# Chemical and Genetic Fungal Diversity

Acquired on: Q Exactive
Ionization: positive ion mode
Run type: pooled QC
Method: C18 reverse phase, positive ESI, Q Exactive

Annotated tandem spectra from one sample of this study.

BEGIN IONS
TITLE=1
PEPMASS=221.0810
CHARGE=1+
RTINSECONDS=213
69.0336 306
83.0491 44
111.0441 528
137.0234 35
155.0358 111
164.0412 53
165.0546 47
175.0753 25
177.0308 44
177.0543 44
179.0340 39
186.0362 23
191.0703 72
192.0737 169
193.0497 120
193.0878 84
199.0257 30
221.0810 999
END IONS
The ion is C12H13O4+. Estimated probability 0.99.
Peak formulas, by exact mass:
  69.0336 C4H5O+
  83.0491 C5H7O+
  111.0441 C6H7O2+
  137.0234 C7H5O3+
  165.0546 C9H9O3+
  175.0753 C11H11O2+
  177.0543 C10H9O3+
  179.0340 C9H7O4+
  191.0703 C11H11O3+
  193.0497 C10H9O4+
  221.0810 C12H13O4+ (precursor)

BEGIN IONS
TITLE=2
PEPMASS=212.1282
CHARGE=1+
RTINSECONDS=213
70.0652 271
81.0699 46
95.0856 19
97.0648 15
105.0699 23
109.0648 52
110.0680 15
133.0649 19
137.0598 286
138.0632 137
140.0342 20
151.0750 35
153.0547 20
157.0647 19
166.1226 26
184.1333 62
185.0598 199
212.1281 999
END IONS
The ion is C11H18NO3+. Estimated probability 0.97.
Peak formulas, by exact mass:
  70.0652 C4H8N+
  81.0699 C6H9+
  95.0856 C7H11+
  97.0648 C6H9O+
  105.0699 C8H9+
  109.0648 C7H9O+
  133.0649 C9H9O+
  137.0598 C8H9O2+
  140.0342 C6H6NO3+
  151.0750 C9H11O2+
  153.0547 C8H9O3+
  166.1226 C10H16NO+
  184.1333 C10H18NO2+
  212.1281 C11H18NO3+ (precursor)

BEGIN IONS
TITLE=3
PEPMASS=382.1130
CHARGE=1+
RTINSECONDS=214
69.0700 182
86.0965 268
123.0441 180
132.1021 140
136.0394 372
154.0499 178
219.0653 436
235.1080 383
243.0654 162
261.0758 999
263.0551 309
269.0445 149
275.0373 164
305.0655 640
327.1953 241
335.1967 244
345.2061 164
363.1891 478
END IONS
The ion is C17H20NO9+. Estimated probability 0.98.
Peak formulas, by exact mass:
  69.0700 C5H9+
  123.0441 C7H7O2+
  154.0499 C7H8NO3+
  219.0653 C12H11O4+
  243.0654 C14H11O4+
  261.0758 C14H13O5+
  263.0551 C13H11O6+
  269.0445 C15H9O5+
  305.0655 C15H13O7+

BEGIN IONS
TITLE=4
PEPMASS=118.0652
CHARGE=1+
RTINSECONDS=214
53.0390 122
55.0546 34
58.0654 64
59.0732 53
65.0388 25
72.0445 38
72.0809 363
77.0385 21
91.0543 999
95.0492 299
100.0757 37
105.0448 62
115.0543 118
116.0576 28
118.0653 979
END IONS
The ion is C8H8N+. Estimated probability 1.00.
Peak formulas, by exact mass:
  53.0390 C4H5+
  91.0543 C7H7+
  118.0653 C8H8N+ (precursor)

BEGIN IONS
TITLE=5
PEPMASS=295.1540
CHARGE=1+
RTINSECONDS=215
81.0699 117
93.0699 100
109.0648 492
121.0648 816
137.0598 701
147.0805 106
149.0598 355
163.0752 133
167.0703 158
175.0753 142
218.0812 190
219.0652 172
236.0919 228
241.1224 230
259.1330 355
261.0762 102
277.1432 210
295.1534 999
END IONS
Ion C16H23O5+, likely [M+H]+ of C16H22O5; structure open. Estimated probability 0.92.
Peak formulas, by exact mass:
  81.0699 C6H9+
  93.0699 C7H9+
  109.0648 C7H9O+
  121.0648 C8H9O+
  137.0598 C8H9O2+
  147.0805 C10H11O+
  149.0598 C9H9O2+
  163.0752 C10H11O2+
  167.0703 C9H11O3+
  175.0753 C11H11O2+
  241.1224 C16H17O2+
  259.1330 C16H19O3+
  277.1432 C16H21O4+
  295.1534 C16H23O5+ (precursor)
